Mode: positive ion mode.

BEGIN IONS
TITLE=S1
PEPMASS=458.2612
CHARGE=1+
107.0521 10
112.1152 4
123.0467 12
136.0742 5
149.0641 6
165.0553 12 C9H9O3+
201.0529 6
205.1339 16 C12H17N2O+
206.1176 100 C12H16NO2+
207.1217 12
221.1268 13
222.1125 78 C12H16NO3+
223.1161 10
236.1260 9 C8H18N3O5+
239.1410 6 C12H19N2O3+
276.2060 9 C16H26N3O+
277.1899 10 C16H25N2O2+
293.1829 8
294.1925 6
310.2027 5 C17H28NO4+
441.2333 7
458.2663 12 C25H36N3O5+ precursor
END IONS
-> C25H36N3O5+; most likely C25H35N3O5 as [M+H]+. No structure assigned. Likely class: Phenols. Estimated probability 0.95. Elutes at 3.3 min.

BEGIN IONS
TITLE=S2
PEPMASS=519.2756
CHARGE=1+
86.1022 6
98.0664 4
116.0750 46
117.0772 4
120.0852 38
183.1511 11
195.1173 3
211.1456 100 C11H19N2O2+
212.1494 10
229.1558 40 C11H21N2O3+
230.1603 6
239.1388 29 C12H19N2O3+
240.1447 5
257.1497 16 C12H21N2O4+
263.1394 31 C14H19N2O3+
264.1421 5
END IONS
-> Ion formula C26H39N4O7+; adduct and structure open. Likely class: Carboxylic acids and derivatives. Estimated probability 0.91. Elutes at 3.6 min.

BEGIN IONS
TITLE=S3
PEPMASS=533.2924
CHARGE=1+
86.1017 5
112.0791 28
116.0746 37
120.0851 35
121.0876 4
130.0892 20
197.1643 3
225.1600 100 C12H21N2O2+
226.1611 18
243.1694 22 C12H23N2O3+
244.1705 5
253.1547 46 C13H21N2O3+
254.1588 9
263.1375 46
264.1400 5
271.1648 7 C13H23N2O4+
340.1928 5 C21H26NO3+
END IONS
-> C27H41N4O7+; most likely C27H40N4O7 as [M+H]+. No structure assigned. Estimated probability 0.92. Elutes at 3.6 min.

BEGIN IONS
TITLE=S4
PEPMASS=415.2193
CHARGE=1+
93.0743 8
105.0757 9
107.0542 59
110.0725 8
120.0826 17
128.0793 10
137.0616 84
170.0631 8
178.0915 8
179.0715 26 C10H11O3+
197.1275 10 C10H17N2O2+
220.1331 100 C13H18NO2+
221.1343 17
227.0519 9
228.0361 10
236.0749 8
237.1590 13 C13H21N2O2+
250.1427 63 C14H20NO3+
251.1458 13
267.1692 30 C14H23N2O3+
268.1683 15 C18H22NO+
413.2482 27
END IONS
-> C23H31N2O5+; most likely C23H30N2O5 as [M+H]+. No structure assigned. Likely class: Phenols. Estimated probability 0.91. Elutes at 3.9 min.
Possible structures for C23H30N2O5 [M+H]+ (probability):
COc1cc(CCC(=O)NCCCCNC(=O)CCc2ccc(O)cc2)ccc1O (in silico) 22%
other 78%

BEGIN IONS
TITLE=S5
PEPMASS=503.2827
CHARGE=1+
86.1012 8
110.0743 4
112.1160 12
116.0754 25
120.0849 26
126.1289 4 C8H16N+
127.0901 4
128.0739 4
136.0387 4
169.1343 18 C9H17N2O+
173.1313 4
197.1278 6 C10H17N2O2+
213.1604 100 C11H21N2O2+
214.1637 20
215.1368 8
217.0658 4
241.1543 20 C12H21N2O3+
250.1439 5 C14H20NO3+
251.1075 4 C17H15O2+
263.1401 23 C14H19N2O3+
295.1626 5 C10H23N4O6+
430.1445 4
END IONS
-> C26H39N4O6+; most likely C26H38N4O6 as [M+H]+. No structure assigned. Estimated probability 0.90. Elutes at 3.9 min.

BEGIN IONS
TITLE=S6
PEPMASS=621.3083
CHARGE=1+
116.0743 11
120.0855 10
218.1027 100 C9H16NO5+
219.1059 8
245.1112 10 C5H17N4O7+
263.1392 26 C14H19N2O3+
264.1421 4
313.1762 8 C15H25N2O5+
320.1127 3
331.1850 73
332.1902 11
341.1697 3
359.1795 24
360.1856 5
540.0031 10
558.0168 4
END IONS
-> C30H45N4O10+; most likely C30H44N4O10 as [M+H]+. No structure assigned. Estimated probability 0.93. Elutes at 4.0 min.

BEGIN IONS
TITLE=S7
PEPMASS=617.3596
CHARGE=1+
120.0821 9 C8H10N+
129.0684 12
136.0779 11
177.0582 18 C13H7N+•
197.1268 37 C8H15N5O+•
211.1456 22 C11H19N2O2+
213.1268 14 C15H17O+
214.1569 67
215.1012 9
224.1420 27 C16H18N+
225.1236 17 C11H17N2O3+
242.1485 68
243.1494 10
263.1381 100
284.1607 11 C13H22N3O4+
299.1093 9
328.1881 13 C15H26N3O5+
329.2062 9
337.2246 22
338.2145 13 C22H28NO2+
355.2308 30 C12H31N6O6+
356.2335 20 C21H30N3O2+
END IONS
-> C31H49N6O7+; most likely C31H48N6O7 as [M+H]+. No structure assigned. Likely class: Polypeptides. Estimated probability 0.91. Elutes at 4.3 min.

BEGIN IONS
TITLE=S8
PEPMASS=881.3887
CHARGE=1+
177.0555 66 C10H9O3+
178.0608 6
265.1536 82 C14H21N2O3+
266.1564 13
291.1352 12 C15H19N2O4+
441.1988 100
442.2014 26
443.2038 5
463.1812 25
464.1834 7
END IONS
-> Ion formula C48H57N4O12+; adduct and structure open. Estimated probability 0.97. Elutes at 4.3 min.

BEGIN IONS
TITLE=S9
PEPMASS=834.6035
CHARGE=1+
177.0587 4
353.2463 4
355.2624 35 C24H35O2+
356.2704 5
371.2587 3
373.2725 33 C24H37O3+
374.2768 10
391.2834 22 C24H39O4+
392.2869 6
426.3188 11
427.1937 3
429.2602 16 C33H33+
430.2661 3
431.2750 100 C33H35+
432.2762 5
632.4130 15 C36H58NO8+
632.9072 7
633.4205 6
END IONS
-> Ion formula probably C48H84NO10+. Estimated probability 0.88. Elutes at 5.2 min.

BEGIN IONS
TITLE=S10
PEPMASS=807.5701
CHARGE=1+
145.0513 5
180.1031 11
275.2042 5
303.1709 18 C20H24NaO+
304.1767 5
357.2738 14
359.2844 4
403.2668 3
413.2640 18 C24H38NaO4+
414.2690 3
415.2812 100 C24H40NaO4+
416.2842 30
429.2697 4
431.2729 7
449.2448 4
537.2358 3
631.2870 9
805.4480 4
805.5229 3
END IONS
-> Ion formula C48H80NaO8+; adduct and structure open. Estimated probability 0.98. Elutes at 5.6 min.

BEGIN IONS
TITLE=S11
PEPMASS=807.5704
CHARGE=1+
357.2769 11
358.2811 5
415.2802 100 C24H40NaO4+
416.2833 25
417.2865 3
433.2903 16
434.2934 4
608.4210 4
608.9213 5
END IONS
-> Ion formula C48H80NaO8+; adduct and structure open. Likely class: Steroids and steroid derivatives. Estimated probability 1.00. Elutes at 6.2 min.

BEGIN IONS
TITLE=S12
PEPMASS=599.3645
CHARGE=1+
146.0619 49
147.0649 3
162.0553 7 C9H8NO2+
174.0569 49
175.0604 7
181.1113 4
184.0745 5
192.0666 100 C10H10NO3+
193.0667 11
208.0623 4
209.1345 4
213.1627 3
214.0466 3
245.1516 5 C11H21N2O4+
247.1663 3
355.2605 62 C19H35N2O4+
356.2653 11
357.2711 3
END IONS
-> C34H51N2O7+; most likely C34H47NO7 as [M+NH4]+. No structure assigned. Likely class: Steroids and steroid derivatives. Estimated probability 0.94. Elutes at 6.4 min.
Possible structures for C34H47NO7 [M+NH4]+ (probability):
CC(CCC(=O)O)C1CCC2C3C(O)CC4CC(OC(=O)CC5C(=O)Nc6ccccc65)CCC4(C)C3CC(O)C12C (in silico) 15%
other 85%

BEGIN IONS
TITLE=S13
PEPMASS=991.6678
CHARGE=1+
104.1103 27
105.1144 7
134.0134 7
184.0765 11 C12H10NO+
227.1553 6
238.1486 6
462.2604 10 C22H41NO7P+
478.3236 6
487.3807 6
496.2572 11
496.3357 100
497.3361 35
498.3316 8
518.2661 7
518.3216 49
519.3192 8
596.2424 8
602.2994 6
604.2434 6
675.0561 7
879.4667 7
991.6664 28 C48H101N2O14P2+ precursor
END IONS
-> Ion formula C48H101N2O14P2+; adduct and structure open. Likely class: Glycerophospholipids. Estimated probability 0.97. Elutes at 6.6 min.

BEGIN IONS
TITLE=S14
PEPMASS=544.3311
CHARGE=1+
86.1005 5
97.1051 5
111.1170 5 C8H15+
135.1181 6 C10H15+
146.9830 100 C2H5NaO4P+
147.9855 4
164.9975 6
184.0780 14
191.1758 4
265.2512 4
339.2864 65 C19H40NaO3+
340.2972 9
361.2666 4
413.1852 3
431.2461 4
483.2424 9
485.2625 31 C23H43NaO7P+ (loss of C3H9N)
486.2625 8 C22H42NNaO7P+ (loss of C4H10)
541.2866 5
542.2825 6
END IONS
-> C26H52NNaO7P+; most likely C26H52NO7P as [M+Na]+. No structure assigned. Likely class: Glycerophospholipids. Estimated probability 0.94. Elutes at 6.6 min.

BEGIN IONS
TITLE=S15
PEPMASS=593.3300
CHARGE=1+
180.1037 66
181.1069 7
299.1396 3
301.1542 100 C17H21N2O3+
302.1577 20
END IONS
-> Ion formula C33H45N4O6+; adduct and structure open. Likely class: Tetrapyrroles and derivatives. Estimated probability 1.00. Elutes at 7.1 min.

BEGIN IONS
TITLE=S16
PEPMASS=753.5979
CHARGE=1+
123.1212 4
135.1190 13
149.1339 12 C11H17+
163.1507 9
177.1649 7 C13H21+
181.1215 5 C11H17O2+
189.1641 4 C14H21+
191.1796 4 C14H23+
195.1397 14 C12H19O2+
203.1795 4
209.1562 9
223.1693 5 C14H23O2+
235.1707 5 C15H23O2+
245.2264 4 C18H29+
249.1845 9 C16H25O2+
263.2007 9 C17H27O2+
277.2158 5 C18H29O2+
323.2708 11
324.2802 4
341.2829 17 C24H37O+
359.2932 100 C24H39O2+
360.2940 21
END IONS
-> Ion formula C48H81O6+; adduct and structure open. Likely class: Steroids and steroid derivatives. Estimated probability 1.00. Elutes at 7.2 min.

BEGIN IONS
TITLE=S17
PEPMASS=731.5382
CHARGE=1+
374.2572 14
374.7588 7
377.2646 100 C21H38NaO4+
378.2679 22
379.2708 3
END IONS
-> Ion formula C42H76NaO8+; adduct and structure open. Estimated probability 0.99. Elutes at 7.8 min.

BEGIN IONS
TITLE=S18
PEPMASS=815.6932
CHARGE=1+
89.0638 7
103.0804 6
129.0937 6
133.0861 11
139.1205 6
151.1062 6
159.1358 8
177.1127 11
184.0747 100
185.0816 9
205.1406 11
206.1471 8
233.1723 6
235.1609 9
236.1576 7
237.1664 6
243.1544 5
248.1855 6
249.1660 6 C19H21+
311.2200 6
447.2453 8
456.8180 6
END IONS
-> [M+H]+ of SM 42:1;O2, C47H95N2O6P (rule-based lipid annotation). Elutes at 8.7 min.

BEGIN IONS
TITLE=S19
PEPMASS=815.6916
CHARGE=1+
87.0498 5
103.0776 6
133.0936 9
138.0995 6
143.1111 7
145.1219 9 C8H17O2+
147.1042 16
151.1013 5
159.1380 9 C9H19O2+
161.1187 6 C8H17O3+
177.1137 15
184.0744 100 C5H15NO4P+
191.1271 13
199.0930 8
205.1406 6
207.9928 7
221.1362 6
249.1697 6
295.2012 5 C16H27N2O3+
373.2097 6
461.2616 5
493.2829 6
END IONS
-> Fragments are those of a sphingomyelin. Mass fits SM 42:1;O2, C47H95N2O6P, as [M+H]+. Elutes at 9.0 min.

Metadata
Sample origin: Mus musculus
Acquired on: maXis 4G
Material: feces
Extract: methanol-water (7:3)
Treatment: glycocholic acid gavage
Time: time point 1
Dataset: Bile acids gavage experiment
Repository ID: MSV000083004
